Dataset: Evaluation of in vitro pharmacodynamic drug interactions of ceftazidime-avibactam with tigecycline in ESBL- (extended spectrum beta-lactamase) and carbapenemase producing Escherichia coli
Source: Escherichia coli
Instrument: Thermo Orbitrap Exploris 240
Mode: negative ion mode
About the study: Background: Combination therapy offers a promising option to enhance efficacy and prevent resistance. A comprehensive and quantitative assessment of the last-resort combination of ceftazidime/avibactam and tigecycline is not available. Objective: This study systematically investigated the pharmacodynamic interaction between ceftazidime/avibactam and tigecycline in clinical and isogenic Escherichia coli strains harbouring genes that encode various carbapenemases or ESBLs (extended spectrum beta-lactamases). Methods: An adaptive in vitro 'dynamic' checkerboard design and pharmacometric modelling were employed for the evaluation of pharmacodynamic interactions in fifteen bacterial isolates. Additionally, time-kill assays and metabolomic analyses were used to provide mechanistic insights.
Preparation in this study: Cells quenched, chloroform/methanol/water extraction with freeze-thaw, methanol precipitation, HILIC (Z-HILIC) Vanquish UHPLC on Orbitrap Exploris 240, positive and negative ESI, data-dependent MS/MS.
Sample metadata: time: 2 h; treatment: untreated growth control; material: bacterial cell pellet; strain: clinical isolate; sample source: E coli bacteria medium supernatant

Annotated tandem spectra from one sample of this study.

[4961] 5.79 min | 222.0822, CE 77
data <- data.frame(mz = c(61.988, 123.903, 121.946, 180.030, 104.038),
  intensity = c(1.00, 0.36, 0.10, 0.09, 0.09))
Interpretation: Unknown.

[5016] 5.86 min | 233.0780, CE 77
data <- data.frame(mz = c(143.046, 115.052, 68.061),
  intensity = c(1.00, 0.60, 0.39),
  ann = c("C5H7N2O3- (C3H6O3 lost)", "C4H7N2O2-", NA))
Interpretation: Composition C8H13N2O6-; not identified further. (p = 0.92).
Structure candidates for C8H14N2O6 [M-H]-, most likely first: O=CNCC(=O)NC1OC(CO)C(O)C1O, p=0.14; CC(=O)NC12NC1(O)OC(CO)C(O)C2O, p=0.06; something else, p=0.80

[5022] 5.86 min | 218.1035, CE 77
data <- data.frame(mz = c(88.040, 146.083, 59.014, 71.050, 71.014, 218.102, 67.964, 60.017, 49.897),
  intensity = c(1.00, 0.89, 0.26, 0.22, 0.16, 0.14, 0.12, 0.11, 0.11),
  ann = c("C3H6NO2-", "C6H12NO3- (*NC(=O)C(O)C(C)(C)CO)", "C2H3O2- acetate or sugar cross-ring ion", "C4H7O- (*C(C)(C)CO)", "C3H3O2-", "C9H16NO5- (precursor)", NA, NA, NA))
Interpretation: C9H17NO5, seen as [M-H]-. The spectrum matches pantothenic acid, CC(C)(CO)C(O)C(=O)NCCC(=O)O (MSI level 2).

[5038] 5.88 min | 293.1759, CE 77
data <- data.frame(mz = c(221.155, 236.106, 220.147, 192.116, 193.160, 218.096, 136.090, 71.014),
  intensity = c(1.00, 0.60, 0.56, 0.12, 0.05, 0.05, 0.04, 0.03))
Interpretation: Unknown.

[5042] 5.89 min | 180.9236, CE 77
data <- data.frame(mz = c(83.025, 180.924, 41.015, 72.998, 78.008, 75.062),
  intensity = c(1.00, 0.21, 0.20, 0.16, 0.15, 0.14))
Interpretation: Unassigned.

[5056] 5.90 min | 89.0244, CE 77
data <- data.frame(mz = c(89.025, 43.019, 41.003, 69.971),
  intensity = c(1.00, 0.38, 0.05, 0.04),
  ann = c("C3H5O3- (precursor)", "C2H3O- (CH2O2 lost)", "C2HO- (CH4O2 lost)", NA))
Interpretation: Composition C3H5O3-; not identified further. (p = 1.00)

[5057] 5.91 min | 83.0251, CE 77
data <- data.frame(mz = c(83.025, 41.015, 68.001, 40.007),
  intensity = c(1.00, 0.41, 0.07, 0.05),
  ann = c("C3H3N2O- (precursor)", NA, "C2N2O-•", NA))
Interpretation: Ion C3H3N2O-, likely [M-H]- of C3H4N2O; structure open. (p = 0.99).
Structure candidates for C3H4N2O [M-H]-, most likely first: N-cyanoacetamide, CC(=O)NC#N, p=0.43; something else, p=0.57

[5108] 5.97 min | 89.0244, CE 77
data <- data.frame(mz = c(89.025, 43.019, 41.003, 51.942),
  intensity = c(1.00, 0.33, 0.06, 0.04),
  ann = c("C3H5O3- (precursor)", "C2H3O- (CH2O2 lost)", "C2HO- (CH4O2 lost)", NA))
Interpretation: Composition C3H5O3-; not identified further. (p = 1.00)

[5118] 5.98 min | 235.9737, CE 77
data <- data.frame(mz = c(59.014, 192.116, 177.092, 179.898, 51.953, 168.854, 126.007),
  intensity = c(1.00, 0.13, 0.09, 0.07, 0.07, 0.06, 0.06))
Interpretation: Unknown.

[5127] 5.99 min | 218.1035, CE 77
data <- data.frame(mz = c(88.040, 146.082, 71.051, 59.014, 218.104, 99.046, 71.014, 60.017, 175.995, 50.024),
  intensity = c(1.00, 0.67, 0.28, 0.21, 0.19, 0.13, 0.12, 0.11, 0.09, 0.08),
  ann = c("C3H6NO2-", "C6H12NO3- (*NC(=O)C(O)C(C)(C)CO)", "C4H7O- (*C(C)(C)CO)", "C2H3O2- acetate or sugar cross-ring ion", "C9H16NO5- (precursor)", "C5H7O2-", "C3H3O2-", NA, NA, NA))
Interpretation: C9H17NO5, seen as [M-H]-. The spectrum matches pantothenic acid, CC(C)(CO)C(O)C(=O)NCCC(=O)O (MSI level 2).

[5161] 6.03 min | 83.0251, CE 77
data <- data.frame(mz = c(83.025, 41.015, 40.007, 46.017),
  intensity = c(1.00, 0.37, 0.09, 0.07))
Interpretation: Ion C3H3N2O-, likely [M-H]- of C3H4N2O; structure open. (p = 0.97)

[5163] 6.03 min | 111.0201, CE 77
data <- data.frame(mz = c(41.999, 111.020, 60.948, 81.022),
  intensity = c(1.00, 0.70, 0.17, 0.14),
  ann = c("CNO- (C3H3NO lost)", "C4H3N2O2- (precursor)", NA, NA))
Interpretation: Composition C4H3N2O2-; not identified further. (p = 0.99)

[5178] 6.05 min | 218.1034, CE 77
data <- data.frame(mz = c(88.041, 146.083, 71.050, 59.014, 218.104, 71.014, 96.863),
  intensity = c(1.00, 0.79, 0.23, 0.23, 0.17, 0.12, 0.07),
  ann = c("C3H6NO2-", "C6H12NO3- (*NC(=O)C(O)C(C)(C)CO)", "C4H7O- (*C(C)(C)CO)", "C2H3O2- acetate or sugar cross-ring ion", "C9H16NO5- (precursor)", "C3H3O2-", NA))
Interpretation: C9H17NO5, seen as [M-H]-. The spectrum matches pantothenic acid, CC(C)(CO)C(O)C(=O)NCCC(=O)O (MSI level 2).

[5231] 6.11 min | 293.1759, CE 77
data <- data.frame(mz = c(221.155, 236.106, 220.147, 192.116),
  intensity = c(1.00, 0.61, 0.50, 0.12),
  ann = c("C14H21O2- (C3H4O2 lost)", "C13H16O4-•", "C14H20O2-•", "C12H16O2-•"))
Interpretation: Ion C17H25O4-, likely [M-H]- of C17H26O4; structure open. (p = 0.97).
Structure candidates for C17H26O4 [M-H]-, most likely first: CC(C)(C)C1=CC(O)(CCC(=O)O)C=C(C(C)(C)C)C1=O, p=0.36; CCOC(=O)C1=CC(O)(C(C)(C)C)C(=O)C(C(C)(C)C)=C1, p=0.04; (3,5-ditert-butyl-4-hydroxyphenyl) 3-hydroxypropanoate, CC(C)(C)c1cc(OC(=O)CCO)cc(C(C)(C)C)c1O, p=0.04; something else, p=0.56

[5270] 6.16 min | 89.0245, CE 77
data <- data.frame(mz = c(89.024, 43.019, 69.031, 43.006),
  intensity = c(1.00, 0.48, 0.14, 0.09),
  ann = c("C3H5O3- (precursor)", "C2H3O- (CH2O2 lost)", NA, NA))
Interpretation: Composition C3H5O3-; not identified further. (p = 1.00)

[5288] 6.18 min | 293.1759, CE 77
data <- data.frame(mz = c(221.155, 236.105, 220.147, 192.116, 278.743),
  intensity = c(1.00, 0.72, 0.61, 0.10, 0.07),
  ann = c("C14H21O2- (C3H4O2 lost)", "C13H16O4-•", "C14H20O2-•", NA, NA))
Interpretation: Composition C17H25O4-; not identified further. (p = 1.00)

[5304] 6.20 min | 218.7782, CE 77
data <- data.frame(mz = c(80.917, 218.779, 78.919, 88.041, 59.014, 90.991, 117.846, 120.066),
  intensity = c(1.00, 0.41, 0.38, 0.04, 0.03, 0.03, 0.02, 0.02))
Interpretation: Unknown.

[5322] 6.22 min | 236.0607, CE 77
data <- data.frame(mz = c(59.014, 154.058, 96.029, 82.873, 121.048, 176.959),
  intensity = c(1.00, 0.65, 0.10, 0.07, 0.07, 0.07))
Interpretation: Unassigned.

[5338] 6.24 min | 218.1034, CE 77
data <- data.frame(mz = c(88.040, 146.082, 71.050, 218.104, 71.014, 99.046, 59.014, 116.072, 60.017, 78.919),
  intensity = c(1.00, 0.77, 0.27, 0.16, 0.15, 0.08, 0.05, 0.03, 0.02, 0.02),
  ann = c("C3H6NO2-", "C6H12NO3- (*NC(=O)C(O)C(C)(C)CO)", "C4H7O- (*C(C)(C)CO)", "C9H16NO5- (precursor)", "C3H3O2-", "C5H7O2-", "C2H3O2- acetate or sugar cross-ring ion", "C5H10NO2-", NA, NA))
Interpretation: [M-H]-, C9H17NO5, C(=O)(NCCC(=O)O)C(O)C(C)(C)CO, pantothenic acid [level 2]

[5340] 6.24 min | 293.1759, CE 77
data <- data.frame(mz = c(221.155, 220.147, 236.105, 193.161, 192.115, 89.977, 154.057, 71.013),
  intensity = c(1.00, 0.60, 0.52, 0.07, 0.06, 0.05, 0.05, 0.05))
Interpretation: Unknown.

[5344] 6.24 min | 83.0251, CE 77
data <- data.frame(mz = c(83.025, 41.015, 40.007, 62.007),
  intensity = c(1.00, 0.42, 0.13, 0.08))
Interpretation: Ion C3H3N2O-, likely [M-H]- of C3H4N2O; structure open. (p = 0.99)

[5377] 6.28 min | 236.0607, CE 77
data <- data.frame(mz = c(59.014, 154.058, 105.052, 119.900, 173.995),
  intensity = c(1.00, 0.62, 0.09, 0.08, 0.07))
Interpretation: Not annotated.

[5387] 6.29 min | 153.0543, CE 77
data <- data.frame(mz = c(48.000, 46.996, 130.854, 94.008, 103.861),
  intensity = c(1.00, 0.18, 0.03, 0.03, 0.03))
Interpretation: Unassigned.

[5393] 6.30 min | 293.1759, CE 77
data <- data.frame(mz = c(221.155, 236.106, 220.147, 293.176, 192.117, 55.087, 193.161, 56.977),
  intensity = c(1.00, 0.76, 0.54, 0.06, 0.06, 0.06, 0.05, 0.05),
  ann = c("C14H21O2- (C3H4O2 lost)", "C13H16O4-•", "C14H20O2-•", "C17H25O4- (precursor)", NA, NA, "C13H21O-", NA))
Interpretation: Level 4: C17H25O4-.

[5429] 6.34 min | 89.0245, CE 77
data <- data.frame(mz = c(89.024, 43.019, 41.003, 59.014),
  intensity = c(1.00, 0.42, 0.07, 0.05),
  ann = c("C3H5O3- (precursor)", "C2H3O- (CH2O2 lost)", "C2HO- (CH4O2 lost)", "C2H3O2- (CH2O lost)"))
Interpretation: Composition C3H5O3-; not identified further. (p = 1.00)

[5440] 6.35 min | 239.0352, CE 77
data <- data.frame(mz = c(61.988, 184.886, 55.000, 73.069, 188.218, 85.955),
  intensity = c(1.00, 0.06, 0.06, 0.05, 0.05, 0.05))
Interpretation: Unassigned.

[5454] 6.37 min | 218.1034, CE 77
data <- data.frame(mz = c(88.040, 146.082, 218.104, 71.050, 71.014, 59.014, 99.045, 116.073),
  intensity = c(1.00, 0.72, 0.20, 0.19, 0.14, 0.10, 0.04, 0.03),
  ann = c("C3H6NO2-", "C6H12NO3- (*NC(=O)C(O)C(C)(C)CO)", "C9H16NO5- (precursor)", "C4H7O- (*C(C)(C)CO)", "C3H3O2-", "C2H3O2- acetate or sugar cross-ring ion", "C5H7O2-", "C5H10NO2-"))
Interpretation: Level 2: pantothenic acid | C9H17NO5 | [M-H]- | CC(C)(CO)C(O)C(=O)NCCC(=O)O

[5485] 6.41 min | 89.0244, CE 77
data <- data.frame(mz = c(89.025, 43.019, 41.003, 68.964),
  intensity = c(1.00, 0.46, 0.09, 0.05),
  ann = c("C3H5O3- (precursor)", "C2H3O- (CH2O2 lost)", "C2HO- (CH4O2 lost)", NA))
Interpretation: Composition C3H5O3-; not identified further. (p = 1.00)

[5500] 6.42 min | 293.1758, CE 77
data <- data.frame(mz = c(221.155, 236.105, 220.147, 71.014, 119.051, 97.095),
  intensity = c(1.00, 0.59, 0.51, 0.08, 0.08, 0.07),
  ann = c("C14H21O2- (C3H4O2 lost)", "C13H16O4-•", "C14H20O2-•", "C3H3O2-", "C8H7O-", NA))
Interpretation: Precursor ion composition C17H25O4-; no structure assigned.

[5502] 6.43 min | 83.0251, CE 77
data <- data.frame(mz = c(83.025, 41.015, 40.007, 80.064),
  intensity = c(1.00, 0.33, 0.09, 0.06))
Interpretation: Composition C3H3N2O-; not identified further. (p = 1.00)

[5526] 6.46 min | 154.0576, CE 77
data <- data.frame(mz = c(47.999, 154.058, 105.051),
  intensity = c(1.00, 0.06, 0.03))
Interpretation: Unknown.

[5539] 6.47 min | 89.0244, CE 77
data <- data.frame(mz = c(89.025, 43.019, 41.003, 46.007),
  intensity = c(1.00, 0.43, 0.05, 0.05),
  ann = c("C3H5O3- (precursor)", "C2H3O- (CH2O2 lost)", "C2HO- (CH4O2 lost)", NA))
Interpretation: Composition C3H5O3-; not identified further. (p = 1.00)

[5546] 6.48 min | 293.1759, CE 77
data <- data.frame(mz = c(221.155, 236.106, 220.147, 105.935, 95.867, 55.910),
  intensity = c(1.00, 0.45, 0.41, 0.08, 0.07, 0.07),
  ann = c("C14H21O2- (C3H4O2 lost)", "C13H16O4-•", "C14H20O2-•", NA, NA, NA))
Interpretation: Formula only (level 4): ion C17H25O4-; adduct uncertain.

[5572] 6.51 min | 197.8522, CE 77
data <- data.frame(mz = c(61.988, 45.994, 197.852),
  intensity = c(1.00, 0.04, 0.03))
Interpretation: Not annotated.

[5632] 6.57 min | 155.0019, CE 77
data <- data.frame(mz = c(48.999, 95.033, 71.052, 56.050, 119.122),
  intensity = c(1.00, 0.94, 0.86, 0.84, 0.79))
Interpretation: No annotation.

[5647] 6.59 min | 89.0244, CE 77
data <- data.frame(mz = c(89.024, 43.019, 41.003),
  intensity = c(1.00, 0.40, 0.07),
  ann = c("C3H5O3- (precursor)", "C2H3O- (CH2O2 lost)", "C2HO- (CH4O2 lost)"))
Interpretation: Composition C3H5O3-; not identified further. (p = 1.00)

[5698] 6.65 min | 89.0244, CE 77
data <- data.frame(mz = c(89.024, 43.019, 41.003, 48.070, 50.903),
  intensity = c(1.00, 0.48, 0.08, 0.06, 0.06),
  ann = c("C3H5O3- (precursor)", "C2H3O- (CH2O2 lost)", "C2HO- (CH4O2 lost)", NA, NA))
Interpretation: Composition C3H5O3-; not identified further. (p = 1.00)

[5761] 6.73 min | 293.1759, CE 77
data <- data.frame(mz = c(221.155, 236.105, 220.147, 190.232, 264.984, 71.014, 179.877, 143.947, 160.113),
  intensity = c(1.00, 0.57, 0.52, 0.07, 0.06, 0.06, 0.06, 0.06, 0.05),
  ann = c("C14H21O2- (C3H4O2 lost)", "C13H16O4-•", "C14H20O2-•", NA, NA, "C3H3O2-", NA, NA, NA))
Interpretation: Level 4: C17H25O4-.
